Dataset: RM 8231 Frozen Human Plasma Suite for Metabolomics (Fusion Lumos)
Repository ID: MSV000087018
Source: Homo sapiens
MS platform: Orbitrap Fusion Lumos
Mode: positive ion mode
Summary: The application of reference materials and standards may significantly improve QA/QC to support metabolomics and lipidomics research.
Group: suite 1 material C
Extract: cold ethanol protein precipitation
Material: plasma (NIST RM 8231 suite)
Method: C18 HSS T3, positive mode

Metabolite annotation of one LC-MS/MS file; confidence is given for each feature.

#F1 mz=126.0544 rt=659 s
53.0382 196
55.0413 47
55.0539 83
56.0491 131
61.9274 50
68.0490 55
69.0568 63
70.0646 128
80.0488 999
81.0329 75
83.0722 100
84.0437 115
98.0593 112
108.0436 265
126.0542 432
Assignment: Ion formula C6H8NO2+; adduct and structure open.
Annotated peaks: m/z 126.0542 C6H8NO2+ (precursor); m/z 108.0436 C6H6NO+; m/z 98.0593 C5H8NO+; m/z 84.0437 C4H6NO+; m/z 81.0329 C5H5O+; m/z 80.0488 C5H6N+; m/z 70.0646 C4H8N+; m/z 68.0490 C4H6N+; m/z 56.0491 C3H6N+; m/z 55.0539 C4H7+; m/z 53.0382 C4H5+

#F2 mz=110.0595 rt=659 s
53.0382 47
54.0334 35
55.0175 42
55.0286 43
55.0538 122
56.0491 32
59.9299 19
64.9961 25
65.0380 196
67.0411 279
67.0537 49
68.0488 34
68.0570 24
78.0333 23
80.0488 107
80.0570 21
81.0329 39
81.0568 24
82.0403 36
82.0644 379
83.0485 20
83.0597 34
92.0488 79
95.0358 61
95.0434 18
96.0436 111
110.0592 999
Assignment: Ion formula C6H8NO+; adduct and structure open.
Annotated peaks: m/z 110.0592 C6H8NO+ (precursor); m/z 96.0436 C5H6NO+; m/z 95.0358 C5H5NO+•; m/z 92.0488 C6H6N+; m/z 83.0485 C5H7O+; m/z 82.0644 C5H8N+; m/z 81.0329 C5H5O+; m/z 80.0488 C5H6N+; m/z 78.0333 C5H4N+; m/z 68.0488 C4H6N+; m/z 67.0537 C5H7+; m/z 65.0380 C5H5+; m/z 56.0491 C3H6N+; m/z 55.0538 C4H7+; m/z 55.0175 C3H3O+; m/z 54.0334 C3H4N+; m/z 53.0382 C4H5+

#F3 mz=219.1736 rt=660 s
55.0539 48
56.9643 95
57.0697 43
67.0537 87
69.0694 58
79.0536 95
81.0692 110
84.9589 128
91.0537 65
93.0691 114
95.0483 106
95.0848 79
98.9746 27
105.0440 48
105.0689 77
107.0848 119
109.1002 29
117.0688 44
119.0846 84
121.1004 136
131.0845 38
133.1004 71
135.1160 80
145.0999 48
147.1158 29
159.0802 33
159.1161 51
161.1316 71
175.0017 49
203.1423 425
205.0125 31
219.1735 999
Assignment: Ion formula C15H23O+; adduct and structure open.
Candidates, with the chance of each: 3,5-Di-tert-butyl-4-hydroxybenzyl alcohol, CC(C)(C)c1cc(CO)cc(C(C)(C)C)c1O as [M+H-H2O]+ (28%); 2-methyl-6-(4-methylcyclohexa-1,3-dien-1-yl)hept-2-enal, CC(C=O)=CCCC(C)C1=CC=C(C)CC1 as [M+H]+ (3%); something else (69%)
Annotated peaks: m/z 219.1735 C15H23O+ (precursor); m/z 203.1423 C14H19O+; m/z 161.1316 C12H17+; m/z 159.1161 C12H15+; m/z 147.1158 C11H15+; m/z 145.0999 C11H13+; m/z 135.1160 C10H15+; m/z 133.1004 C10H13+; m/z 131.0845 C10H11+; m/z 121.1004 C9H13+; m/z 119.0846 C9H11+; m/z 117.0688 C9H9+; m/z 109.1002 C8H13+; m/z 107.0848 C8H11+; m/z 105.0689 C8H9+; m/z 95.0848 C7H11+; m/z 95.0483 C6H7O+; m/z 93.0691 C7H9+; m/z 91.0537 C7H7+; m/z 81.0692 C6H9+; m/z 79.0536 C6H7+; m/z 69.0694 C5H9+; m/z 67.0537 C5H7+; m/z 57.0697 C4H9+; m/z 55.0539 C4H7+

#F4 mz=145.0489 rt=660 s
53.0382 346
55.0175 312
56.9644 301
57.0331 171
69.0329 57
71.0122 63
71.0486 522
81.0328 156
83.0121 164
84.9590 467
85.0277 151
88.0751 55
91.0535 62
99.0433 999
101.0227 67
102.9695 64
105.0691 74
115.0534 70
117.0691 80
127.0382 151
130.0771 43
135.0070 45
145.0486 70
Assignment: Ion formula C6H9O4+; adduct and structure open.
Annotated peaks: m/z 145.0486 C6H9O4+ (precursor); m/z 127.0382 C6H7O3+; m/z 101.0227 C4H5O3+; m/z 99.0433 C5H7O2+; m/z 85.0277 C4H5O2+; m/z 83.0121 C4H3O2+; m/z 81.0328 C5H5O+; m/z 71.0486 C4H7O+; m/z 71.0122 C3H3O2+; m/z 69.0329 C4H5O+; m/z 57.0331 C3H5O+; m/z 55.0175 C3H3O+; m/z 53.0382 C4H5+

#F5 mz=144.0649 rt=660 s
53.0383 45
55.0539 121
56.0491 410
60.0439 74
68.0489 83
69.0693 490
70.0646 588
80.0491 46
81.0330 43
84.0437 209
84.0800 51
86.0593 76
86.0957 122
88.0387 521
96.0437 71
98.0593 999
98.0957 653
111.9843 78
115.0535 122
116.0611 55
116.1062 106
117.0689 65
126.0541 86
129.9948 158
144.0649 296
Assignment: Ion formula C6H10NO3+; adduct and structure open.
Annotated peaks: m/z 144.0649 C6H10NO3+ (precursor); m/z 126.0541 C6H8NO2+; m/z 98.0593 C5H8NO+; m/z 96.0437 C5H6NO+; m/z 88.0387 C3H6NO2+; m/z 86.0593 C4H8NO+; m/z 84.0437 C4H6NO+; m/z 81.0330 C5H5O+; m/z 80.0491 C5H6N+; m/z 70.0646 C4H8N+; m/z 69.0693 C5H9+; m/z 68.0489 C4H6N+; m/z 60.0439 C2H6NO+; m/z 56.0491 C3H6N+; m/z 55.0539 C4H7+; m/z 53.0383 C4H5+

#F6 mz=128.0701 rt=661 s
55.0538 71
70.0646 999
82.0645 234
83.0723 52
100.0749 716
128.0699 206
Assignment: Ion formula C6H10NO2+; adduct and structure open.
Annotated peaks: m/z 128.0699 C6H10NO2+ (precursor); m/z 100.0749 C5H10NO+; m/z 82.0645 C5H8N+; m/z 70.0646 C4H8N+; m/z 55.0538 C4H7+

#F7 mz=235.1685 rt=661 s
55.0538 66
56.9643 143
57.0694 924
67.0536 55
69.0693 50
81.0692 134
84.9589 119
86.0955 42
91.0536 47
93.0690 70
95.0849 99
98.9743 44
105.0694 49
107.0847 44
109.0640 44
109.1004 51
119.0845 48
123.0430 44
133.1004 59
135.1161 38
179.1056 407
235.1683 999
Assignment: Ion formula C15H23O2+; adduct and structure open.
Annotated peaks: m/z 235.1683 C15H23O2+ (precursor); m/z 179.1056 C11H15O2+; m/z 135.1161 C10H15+; m/z 133.1004 C10H13+; m/z 123.0430 C7H7O2+; m/z 119.0845 C9H11+; m/z 109.1004 C8H13+; m/z 109.0640 C7H9O+; m/z 107.0847 C8H11+; m/z 105.0694 C8H9+; m/z 95.0849 C7H11+; m/z 93.0690 C7H9+; m/z 91.0536 C7H7+; m/z 81.0692 C6H9+; m/z 69.0693 C5H9+; m/z 67.0536 C5H7+; m/z 57.0694 C4H9+; m/z 55.0538 C4H7+

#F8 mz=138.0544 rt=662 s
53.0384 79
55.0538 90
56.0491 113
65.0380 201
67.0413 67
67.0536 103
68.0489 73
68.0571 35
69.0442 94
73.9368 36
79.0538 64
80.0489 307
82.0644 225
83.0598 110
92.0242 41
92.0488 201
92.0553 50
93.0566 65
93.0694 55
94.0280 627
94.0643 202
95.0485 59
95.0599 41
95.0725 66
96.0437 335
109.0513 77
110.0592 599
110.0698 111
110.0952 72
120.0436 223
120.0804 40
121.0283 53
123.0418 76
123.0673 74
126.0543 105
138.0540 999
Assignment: Ion formula C7H8NO2+; adduct and structure open.
Annotated peaks: m/z 138.0540 C7H8NO2+ (precursor); m/z 121.0283 C7H5O2+; m/z 120.0436 C7H6NO+; m/z 110.0592 C6H8NO+; m/z 109.0513 C6H7NO+•; m/z 96.0437 C5H6NO+; m/z 95.0485 C6H7O+; m/z 94.0643 C6H8N+; m/z 94.0280 C5H4NO+; m/z 93.0566 C6H7N+•; m/z 92.0488 C6H6N+; m/z 82.0644 C5H8N+; m/z 80.0489 C5H6N+; m/z 79.0538 C6H7+; m/z 68.0489 C4H6N+; m/z 67.0536 C5H7+; m/z 65.0380 C5H5+; m/z 56.0491 C3H6N+; m/z 55.0538 C4H7+; m/z 53.0384 C4H5+

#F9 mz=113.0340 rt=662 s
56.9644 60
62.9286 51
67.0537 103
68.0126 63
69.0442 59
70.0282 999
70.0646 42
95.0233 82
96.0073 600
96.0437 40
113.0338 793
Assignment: C4H4N2O2, seen as [M+H]+. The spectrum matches Uracil, O=c1cc[nH]c(=O)[nH]1 (MSI level 2). Class: Diazines.
Annotated peaks: m/z 113.0338 C4H5N2O2+ (precursor); m/z 96.0073 C4H2NO2+; m/z 95.0233 C4H3N2O+; m/z 70.0282 C3H4NO+; m/z 69.0442 C3H5N2+; m/z 68.0126 C3H2NO+

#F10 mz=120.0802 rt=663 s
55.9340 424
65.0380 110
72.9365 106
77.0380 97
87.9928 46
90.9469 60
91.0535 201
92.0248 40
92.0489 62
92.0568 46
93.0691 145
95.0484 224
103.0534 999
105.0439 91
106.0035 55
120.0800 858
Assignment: Ion formula C8H10N+; adduct and structure open.
Annotated peaks: m/z 120.0800 C8H10N+ (precursor); m/z 103.0534 C8H7+; m/z 93.0691 C7H9+; m/z 92.0489 C6H6N+; m/z 91.0535 C7H7+; m/z 77.0380 C6H5+; m/z 65.0380 C5H5+

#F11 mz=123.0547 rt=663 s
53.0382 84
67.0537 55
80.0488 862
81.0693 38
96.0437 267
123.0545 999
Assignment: C6H6N2O, seen as [M+H]+. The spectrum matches Nicotinamide, NC(=O)c1cccnc1 (MSI level 2). The isomer Isonicotinamide (NC(=O)c1ccncc1) fits about as well. Compound class: Organoheterocyclic compounds > Pyridines and derivatives.
Annotated peaks: m/z 123.0545 C6H7N2O+ (precursor); m/z 96.0437 C5H6NO+; m/z 80.0488 C5H6N+; m/z 53.0382 C4H5+

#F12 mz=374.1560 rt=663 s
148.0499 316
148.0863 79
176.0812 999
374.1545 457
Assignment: Not annotated.

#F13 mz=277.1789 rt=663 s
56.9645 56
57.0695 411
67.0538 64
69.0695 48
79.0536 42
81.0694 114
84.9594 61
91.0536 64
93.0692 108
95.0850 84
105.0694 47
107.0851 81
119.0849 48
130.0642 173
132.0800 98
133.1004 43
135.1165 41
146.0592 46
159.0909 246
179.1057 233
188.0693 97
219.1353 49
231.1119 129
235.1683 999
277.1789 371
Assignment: Ion formula C17H25O3+; adduct and structure open.
Annotated peaks: m/z 277.1789 C17H25O3+ (precursor); m/z 235.1683 C15H23O2+; m/z 179.1057 C11H15O2+; m/z 135.1165 C10H15+; m/z 133.1004 C10H13+; m/z 119.0849 C9H11+; m/z 107.0851 C8H11+; m/z 105.0694 C8H9+; m/z 95.0850 C7H11+; m/z 93.0692 C7H9+; m/z 91.0536 C7H7+; m/z 81.0694 C6H9+; m/z 79.0536 C6H7+; m/z 69.0695 C5H9+; m/z 67.0538 C5H7+; m/z 57.0695 C4H9+

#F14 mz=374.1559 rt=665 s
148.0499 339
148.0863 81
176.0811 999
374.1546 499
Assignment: Unassigned.

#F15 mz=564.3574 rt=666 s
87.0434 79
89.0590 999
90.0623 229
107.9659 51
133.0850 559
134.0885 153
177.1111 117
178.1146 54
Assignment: Level 3: C24H50O13 | [M+NH4]+ | dodecaethylene glycol or isomer | OCCOCCOCCOCCOCCOCCOCCOCCOCCOCCOCCOCCO. Class: Organic oxygen compounds / Organooxygen compounds.
Annotated peaks: m/z 177.1111 C8H17O4+; m/z 133.0850 C6H13O3+; m/z 89.0590 C4H9O2+; m/z 87.0434 C4H7O2+

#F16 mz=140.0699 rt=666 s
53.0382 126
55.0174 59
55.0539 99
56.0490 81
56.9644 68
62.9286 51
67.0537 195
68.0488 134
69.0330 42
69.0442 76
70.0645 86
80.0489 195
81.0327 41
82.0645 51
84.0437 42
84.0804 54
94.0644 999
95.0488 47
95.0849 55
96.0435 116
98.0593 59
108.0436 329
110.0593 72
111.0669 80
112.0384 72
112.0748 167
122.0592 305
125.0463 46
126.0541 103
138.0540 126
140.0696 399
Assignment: Ion formula C7H10NO2+; adduct and structure open.
Annotated peaks: m/z 140.0696 C7H10NO2+ (precursor); m/z 126.0541 C6H8NO2+; m/z 122.0592 C7H8NO+; m/z 112.0748 C6H10NO+; m/z 112.0384 C5H6NO2+; m/z 110.0593 C6H8NO+; m/z 108.0436 C6H6NO+; m/z 98.0593 C5H8NO+; m/z 96.0435 C5H6NO+; m/z 95.0488 C6H7O+; m/z 94.0644 C6H8N+; m/z 84.0804 C5H10N+; m/z 84.0437 C4H6NO+; m/z 82.0645 C5H8N+; m/z 81.0327 C5H5O+; m/z 80.0489 C5H6N+; m/z 70.0645 C4H8N+; m/z 69.0330 C4H5O+; m/z 68.0488 C4H6N+; m/z 67.0537 C5H7+; m/z 56.0490 C3H6N+; m/z 55.0539 C4H7+; m/z 55.0174 C3H3O+; m/z 53.0382 C4H5+

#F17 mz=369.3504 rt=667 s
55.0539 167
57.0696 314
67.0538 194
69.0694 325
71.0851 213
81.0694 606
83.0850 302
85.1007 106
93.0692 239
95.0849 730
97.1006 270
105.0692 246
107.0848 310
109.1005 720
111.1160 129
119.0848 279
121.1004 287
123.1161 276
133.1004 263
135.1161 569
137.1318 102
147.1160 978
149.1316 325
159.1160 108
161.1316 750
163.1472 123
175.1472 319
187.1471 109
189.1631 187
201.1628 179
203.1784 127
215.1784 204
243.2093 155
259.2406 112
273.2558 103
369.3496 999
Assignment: Ion formula C27H45+; adduct and structure open. Likely class: Steroids and steroid derivatives.
Annotated peaks: m/z 369.3496 C27H45+ (precursor); m/z 273.2558 C20H33+; m/z 259.2406 C19H31+; m/z 243.2093 C18H27+; m/z 215.1784 C16H23+; m/z 203.1784 C15H23+; m/z 201.1628 C15H21+; m/z 189.1631 C14H21+; m/z 187.1471 C14H19+; m/z 175.1472 C13H19+; m/z 163.1472 C12H19+; m/z 161.1316 C12H17+; m/z 159.1160 C12H15+; m/z 149.1316 C11H17+; m/z 147.1160 C11H15+; m/z 137.1318 C10H17+; m/z 135.1161 C10H15+; m/z 133.1004 C10H13+; m/z 123.1161 C9H15+; m/z 121.1004 C9H13+; m/z 119.0848 C9H11+; m/z 111.1160 C8H15+; m/z 109.1005 C8H13+; m/z 107.0848 C8H11+; m/z 105.0692 C8H9+; m/z 97.1006 C7H13+; m/z 95.0849 C7H11+; m/z 93.0692 C7H9+; m/z 85.1007 C6H13+; m/z 83.0850 C6H11+; m/z 81.0694 C6H9+; m/z 71.0851 C5H11+; m/z 69.0694 C5H9+; m/z 67.0538 C5H7+; m/z 57.0696 C4H9+; m/z 55.0539 C4H7+

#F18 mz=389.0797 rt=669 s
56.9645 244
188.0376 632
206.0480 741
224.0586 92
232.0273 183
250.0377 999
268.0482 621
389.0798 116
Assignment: No confident match or formula.
